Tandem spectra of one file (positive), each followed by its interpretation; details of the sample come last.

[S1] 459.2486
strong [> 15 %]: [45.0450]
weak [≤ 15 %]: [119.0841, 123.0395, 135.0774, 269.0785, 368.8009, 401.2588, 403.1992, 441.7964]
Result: No confident match or formula.

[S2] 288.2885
strong [> 15 %]: [57.0704 [C4H9+], 106.0858, 288.2902 [C17H38NO2+ (precursor)]]
weak [≤ 15 %]: [43.0538 [C3H7+], 70.0653, 85.1014 [C6H13+], 88.0769, 97.0649 [C6H9O+ loss of C11H29NO], 102.0913, 116.0700, 147.1149, 165.0876, 172.0936]
Result: Composition C17H38NO2+; not identified further.

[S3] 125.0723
strong [> 15 %]: [42.0344 [C2H4N+ loss of C4H5NO], 84.0439 [C4H6NO+ loss of C2H3N], 125.0692]
weak [≤ 15 %]: [41.0387 [C3H5+ loss of C3H4N2O], 43.0190, 66.0315, 81.0506]
Result: Composition C6H9N2O+; not identified further.

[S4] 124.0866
strong [> 15 %]: [42.0344 [C2H4N+ loss of C4H6N2], 83.0604 [C4H7N2+ loss of C2H3N], 124.0869 [C6H10N3+ (precursor)]]
weak [≤ 15 %]: [78.0416, 107.0603 [C6H7N2+ loss of NH3], 107.0724]
Result: Composition C6H10N3+; not identified further.

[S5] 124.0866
strong [> 15 %]: [42.0343 [C2H4N+ loss of C4H6N2], 83.0603 [C4H7N2+ loss of C2H3N], 124.0866 [C6H10N3+ (precursor)]]
weak [≤ 15 %]: [41.0386 [C3H5+ loss of C3H5N3], 44.0202, 94.0272, 96.0448, 107.0581]
Result: Composition C6H10N3+; not identified further.

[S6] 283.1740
strong [> 15 %]: [45.0342 [C2H5O+], 73.0642 [C4H9O+], 89.0596 [C4H9O2+ from *CCOCCO], 177.0879]
weak [≤ 15 %]: [43.0196, 89.9512, 109.0647 [C7H9O+ loss of C5H18O6], 133.0866 [C6H13O3+ from *CCOCCOCCO], 135.1031, 239.0307]
Result: C12H26O7, seen as [M+H]+; assigned to Hexaethylene glycol, OCCOCCOCCOCCOCCOCCO. Likely class: Organooxygen compounds.
Chance of each structure for C12H26O7 [M+H]+: Hexaethylene glycol, OCCOCCOCCOCCOCCOCCO (0.92); none of these (0.08)

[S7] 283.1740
strong [> 15 %]: [45.0339 [C2H5O+], 89.0604 [C4H9O2+ from *CCOCCO], 133.0838, 177.0868]
weak [≤ 15 %]: [57.0690 [C4H9+], 61.0396]
Result: C12H26O7, seen as [M+H]+; assigned to Hexaethylene glycol, OCCOCCOCCOCCOCCOCCO.
Chance of each structure for C12H26O7 [M+H]+: Hexaethylene glycol, OCCOCCOCCOCCOCCOCCO (0.95); none of these (0.05)

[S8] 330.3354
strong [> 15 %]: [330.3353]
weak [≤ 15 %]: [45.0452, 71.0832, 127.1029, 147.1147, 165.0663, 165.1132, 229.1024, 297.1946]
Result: No confident match or formula.

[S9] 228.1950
strong [> 15 %]: [67.0549 [C5H7+ loss of C8H19NO2], 69.0697 [C5H9+ loss of C8H17NO2], 81.0697 [C6H9+ loss of C7H17NO2], 83.0854 [C6H11+ loss of C7H15NO2], 95.0856 [C7H11+ loss of C6H15NO2], 109.0985, 133.1011 [C10H13+ loss of C3H13NO2], 147.1117, 210.1863 [C13H24NO+ loss of H2O]]
weak [≤ 15 %]: [60.0810 [C3H10N+ loss of C10H16O2], 67.0741, 81.1061, 95.1167, 105.0659, 120.0059, 151.1233]
Result: C13H26NO2+; most likely C13H25NO2 as [M+H]+. No structure assigned.
Chance of each structure for C13H25NO2 [M+H]+: 13-aminotridec-8-enoic acid, NCCCCC=CCCCCCCC(=O)O (0.13); none of these (0.87)

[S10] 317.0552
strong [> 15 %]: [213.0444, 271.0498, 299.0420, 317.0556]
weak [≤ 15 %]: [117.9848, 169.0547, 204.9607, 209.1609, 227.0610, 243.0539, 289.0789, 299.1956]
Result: Unassigned.

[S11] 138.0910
strong [> 15 %]: [95.0718, 121.0881 [C8H11N+•], 138.0913 [C8H12NO+ (precursor)]]
weak [≤ 15 %]: [43.0174 [C2H3O+ loss of C6H9N], 67.0526, 68.0490 [C4H6N+ loss of C4H6O], 77.0369, 91.0551 [C7H7+ loss of CH5NO], 96.0803 [C6H10N+ loss of C2H2O], 110.0969 [C7H12N+ loss of CO], 122.0569]
Result: Composition C8H12NO+; not identified further.
Chance of each structure: 2,4,6-Trimethylpyridine 1-oxide, Cc1cc(C)[n+]([O-])c(C)c1 as [M+H]+ (0.17); 1-hydroxy-3,4,5-trimethylpyridin-1-ium, Cc1c[n+](O)cc(C)c1C as [M]+ (0.09); 1-hydroxy-2,3,4-trimethylpyridin-1-ium, Cc1cc[n+](O)c(C)c1C as [M]+ (0.09); 1-hydroxy-2,3,6-trimethylpyridin-1-ium, Cc1ccc(C)[n+](O)c1C as [M]+ (0.08); 2,4,5-trimethyl-1-oxidopyridin-1-ium, Cc1cc(C)[n+]([O-])cc1C as [M+H]+ (0.04); none of these (0.53)

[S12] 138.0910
strong [> 15 %]: [95.0720, 121.0882 [C8H11N+•], 138.0916 [C8H12NO+ (precursor)]]
weak [≤ 15 %]: [41.9631, 42.0337 [C2H4N+ loss of C6H8O], 77.0380 [C6H5+ loss of C2H7NO], 93.0676, 94.0634, 96.0804 [C6H10N+ loss of C2H2O], 110.0951, 120.0801 [C8H10N+ loss of H2O], 123.0649]
Result: C8H12NO+; most likely C8H11NO as [M+H]+. No structure assigned.
Chance of each structure: 2,4,6-Trimethylpyridine 1-oxide, Cc1cc(C)[n+]([O-])c(C)c1 as [M+H]+ (0.25); 1-hydroxy-2,4,5-trimethylpyridin-1-ium, Cc1cc(C)[n+](O)cc1C as [M]+ (0.13); 1-hydroxy-2,3,6-trimethylpyridin-1-ium, Cc1ccc(C)[n+](O)c1C as [M]+ (0.09); 1-hydroxy-2,3,4-trimethylpyridin-1-ium, Cc1cc[n+](O)c(C)c1C as [M]+ (0.07); 2,3,5-trimethyl-1-oxidopyridin-1-ium, Cc1cc(C)c(C)[n+]([O-])c1 as [M+H]+ (0.04); none of these (0.42)

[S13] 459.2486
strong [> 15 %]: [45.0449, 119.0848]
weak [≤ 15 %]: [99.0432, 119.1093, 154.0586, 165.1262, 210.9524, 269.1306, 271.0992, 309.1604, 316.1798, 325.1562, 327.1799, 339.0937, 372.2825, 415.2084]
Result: No confident match or formula.

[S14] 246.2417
strong [> 15 %]: [88.0758 [C4H10NO+ loss of C10H22O], 107.0310, 246.2426 [C14H32NO2+ (precursor)]]
weak [≤ 15 %]: [43.0540 [C3H7+], 57.0685, 69.0692 [C5H9+ loss of C9H23NO2], 83.0856 [C6H11+ loss of C8H21NO2], 107.0691, 110.0572, 202.2074, 228.1289, 228.2302 [C14H30NO+ loss of H2O]]
Result: Composition C14H32NO2+; not identified further.
Chance of each structure for C14H28O2 [M+NH4]+: Myristic acid, CCCCCCCCCCCCCC(=O)O (0.30); none of these (0.70)

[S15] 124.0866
strong [> 15 %]: [42.0344 [C2H4N+ loss of C4H6N2], 66.0340 [C4H4N+ loss of C2H6N2], 83.0600 [C4H7N2+ loss of C2H3N], 124.0871 [C6H10N3+ (precursor)]]
weak [≤ 15 %]: [55.0531, 78.0331 [C5H4N+ loss of CH6N2], 97.0778, 107.0604 [C6H7N2+ loss of NH3], 109.0602]
Result: Composition C6H10N3+; not identified further.

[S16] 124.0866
strong [> 15 %]: [42.0343 [C2H4N+ loss of C4H6N2], 83.0601 [C4H7N2+ loss of C2H3N], 124.0862 [C6H10N3+ (precursor)]]
weak [≤ 15 %]: [43.0172, 55.0534 [C4H7+ loss of C2H3N3], 81.0581, 107.0672]
Result: Composition C6H10N3+; not identified further.

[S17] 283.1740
strong [> 15 %]: [45.0338 [C2H5O+], 89.0602 [C4H9O2+ from *CCOCCO], 133.0874]
weak [≤ 15 %]: [43.0544 [C3H7+]]
Result: C12H26O7, seen as [M+H]+; assigned to Hexaethylene glycol, OCCOCCOCCOCCOCCOCCO.
Chance of each structure for C12H26O7 [M+H]+: Hexaethylene glycol, OCCOCCOCCOCCOCCOCCO (0.96); none of these (0.04)

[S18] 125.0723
strong [> 15 %]: [42.0343 [C2H4N+ loss of C4H5NO], 44.0129 [CH2NO+ loss of C5H7N], 53.0392 [C4H5+ loss of C2H4N2O], 84.0437 [C4H6NO+ loss of C2H3N], 84.0799, 97.0769 [C5H9N2+ loss of CO]]
weak [≤ 15 %]: [43.0183 [C2H3O+ loss of C4H6N2], 83.0599 [C4H7N2+ loss of C2H2O]]
Result: Composition C6H9N2O+; not identified further.

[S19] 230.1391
strong [> 15 %]: [43.0562, 57.0708 [C4H9+ loss of C8H7N5], 82.0659 [C5H8N+ loss of C7H8N4], 124.0862 [C6H10N3+ loss of C6H6N2], 148.0852, 189.1130 [C10H13N4+ loss of C2H3N], 230.1400 [C12H16N5+ (precursor)]]
weak [≤ 15 %]: [56.0485 [C3H6N+ loss of C9H10N4], 59.0600 [C2H7N2+ loss of C10H9N3], 108.0661, 149.0830 [C7H9N4+ loss of C5H7N], 212.2360]
Result: Composition C12H16N5+; not identified further.

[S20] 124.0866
strong [> 15 %]: [42.0344 [C2H4N+ loss of C4H6N2], 66.0333 [C4H4N+ loss of C2H6N2], 83.0606 [C4H7N2+ loss of C2H3N], 107.0613, 124.0863 [C6H10N3+ (precursor)]]
weak [≤ 15 %]: [57.0706 [C4H9+ loss of C2HN3], 58.0631, 68.0508, 96.0850]
Result: Composition C6H10N3+; not identified further.

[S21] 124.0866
strong [> 15 %]: [42.0343 [C2H4N+ loss of C4H6N2], 83.0595 [C4H7N2+ loss of C2H3N], 124.0860 [C6H10N3+ (precursor)]]
weak [≤ 15 %]: [66.0339 [C4H4N+ loss of C2H6N2], 79.0544, 97.0732, 106.0633, 107.0595 [C6H7N2+ loss of NH3]]
Result: Composition C6H10N3+; not identified further.

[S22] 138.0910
strong [> 15 %]: [57.0697 [C4H9+ loss of C4H3NO], 79.0535 [C6H7+ loss of C2H5NO], 95.0731, 121.0879 [C8H11N+•], 138.0910 [C8H12NO+ (precursor)]]
weak [≤ 15 %]: [67.0535 [C5H7+ loss of C3H5NO], 69.0697 [C5H9+ loss of C3H3NO], 81.0553, 82.0519, 93.0716, 94.0300, 94.0644 [C6H8N+ loss of C2H4O], 96.9376, 97.0632, 110.0600 [C6H8NO+ loss of C2H4], 110.0973 [C7H12N+ loss of CO], 123.0151, 123.0422]
Result: Composition C8H12NO+; not identified further.
Chance of each structure for C8H12NO [M]+: 1-hydroxy-3,4,5-trimethylpyridin-1-ium, Cc1c[n+](O)cc(C)c1C (0.19); 1-hydroxy-2,3,6-trimethylpyridin-1-ium, Cc1ccc(C)[n+](O)c1C (0.17); 1-hydroxy-2,3,4-trimethylpyridin-1-ium, Cc1cc[n+](O)c(C)c1C (0.13); 1-hydroxy-2,4,6-trimethylpyridin-1-ium, Cc1cc(C)[n+](O)c(C)c1 (0.11); 1-hydroxy-2,4,5-trimethylpyridin-1-ium, Cc1cc(C)[n+](O)cc1C (0.04); none of these (0.36)

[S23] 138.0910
strong [> 15 %]: [121.0887 [C8H11N+•], 138.0914 [C8H12NO+ (precursor)]]
weak [≤ 15 %]: [41.0383 [C3H5+ loss of C5H7NO], 55.0537 [C4H7+ loss of C4H5NO], 80.0622, 81.0546, 92.0486 [C6H6N+ loss of C2H6O], 95.0727, 95.1046, 109.0843, 120.0809 [C8H10N+ loss of H2O], 120.1204, 121.1283, 132.1539]
Result: Composition C8H12NO+; not identified further.
Chance of each structure: 1-hydroxy-3,4,5-trimethylpyridin-1-ium, Cc1c[n+](O)cc(C)c1C as [M]+ (0.12); 2,4,5-trimethyl-1-oxidopyridin-1-ium, Cc1cc(C)[n+]([O-])cc1C as [M+H]+ (0.05); 2,4,6-Trimethylpyridine 1-oxide, Cc1cc(C)[n+]([O-])c(C)c1 as [M+H]+ (0.04); 1-hydroxy-2,3,6-trimethylpyridin-1-ium, Cc1ccc(C)[n+](O)c1C as [M]+ (0.03); none of these (0.76)

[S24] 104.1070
strong [> 15 %]: [45.0343 [C2H5O+ loss of C3H9N], 45.0575, 58.0646 [C3H8N+ dimethyliminium], 59.0734, 60.0812 [C3H10N+ protonated trimethylamine], 104.1069 [C5H14NO+ (precursor)]]
weak [≤ 15 %]: [44.0513]
Result: Choline, C5H14NO, [M]+, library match (level 2). SMILES C[N+](C)(C)CCO.

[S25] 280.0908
strong [> 15 %]: [104.1073 [C5H14NO+ choline], 221.0170 [C5H11NaO6P+ from *CCOP(=O)([O-])OCC(O)CO], 280.0894 [C8H20NNaO6P+ (precursor)]]
weak [≤ 15 %]: [86.0961 [C5H12N+ loss of C3H8NaO6P], 174.0911, 176.9916, 191.0665, 222.0227]
Result: C8H20NO6P, seen as [M+Na]+; assigned to Glycero-3-phosphocholine, C[N+](C)(C)CCOP(=O)([O-])OCC(O)CO. Likely class: Glycerophospholipids.
Chance of each structure for C8H20NO6P [M+Na]+: Glycero-3-phosphocholine, C[N+](C)(C)CCOP(=O)([O-])OCC(O)CO (0.97); none of these (0.03)

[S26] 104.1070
strong [> 15 %]: [45.0341 [C2H5O+ loss of C3H9N], 60.0812 [C3H10N+ protonated trimethylamine], 104.1067 [C5H14NO+ (precursor)]]
weak [≤ 15 %]: [44.0489 [C2H6N+ loss of C3H8O], 45.0574, 58.0653 [C3H8N+ dimethyliminium], 59.0735]
Result: C5H14NO, seen as [M]+. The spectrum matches Choline, C(CO)[N+](C)(C)C (MSI level 2). Possibly an in-source product of S25.

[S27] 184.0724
strong [> 15 %]: [45.0342 [C2H5O+ loss of C3H10NO3P], 60.0819, 86.0965 [C5H12N+ loss of H3PO4], 98.9832 [H4O4P+ loss of C5H11N], 104.1076 [C5H14NO+ loss of HPO3], 124.9990 [C2H6O4P+ loss of C3H9N], 184.0723 [C5H15NO4P+ (precursor)]]
weak [≤ 15 %]: [56.0496 [C3H6N+ loss of C2H9O4P], 71.0729, 80.9729, 83.0859, 97.9379]
Result: Composition C5H15NO4P+; not identified further.

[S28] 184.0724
strong [> 15 %]: [60.0809 [C3H10N+ loss of C2H5O4P], 71.0725, 86.0960 [C5H12N+ loss of H3PO4], 98.9841 [H4O4P+ loss of C5H11N], 124.9994 [C2H6O4P+ loss of C3H9N], 184.0747 [C5H15NO4P+ (precursor)]]
weak [≤ 15 %]: [44.0501 [C2H6N+ loss of C3H9O4P], 45.0339 [C2H5O+ loss of C3H10NO3P], 55.0540, 100.0733, 104.1071 [C5H14NO+ loss of HPO3], 139.1124, 166.0594]
Result: Composition C5H15NO4P+; not identified further.

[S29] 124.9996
strong [> 15 %]: [45.0342 [C2H5O+ loss of HPO3], 80.9737 [H2O3P+ loss of C2H4O], 98.9841 [H4O4P+ loss of C2H2]]
weak [≤ 15 %]: [42.0340, 84.0443, 84.0628]
Result: Composition C2H6O4P+; not identified further. Possibly formed in the source.

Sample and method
Species: Homo sapiens
MS platform: 6545 Q-TOF LC/MS
Project: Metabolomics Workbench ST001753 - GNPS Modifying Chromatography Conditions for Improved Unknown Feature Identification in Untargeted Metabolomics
Keywords: GNPS
Repository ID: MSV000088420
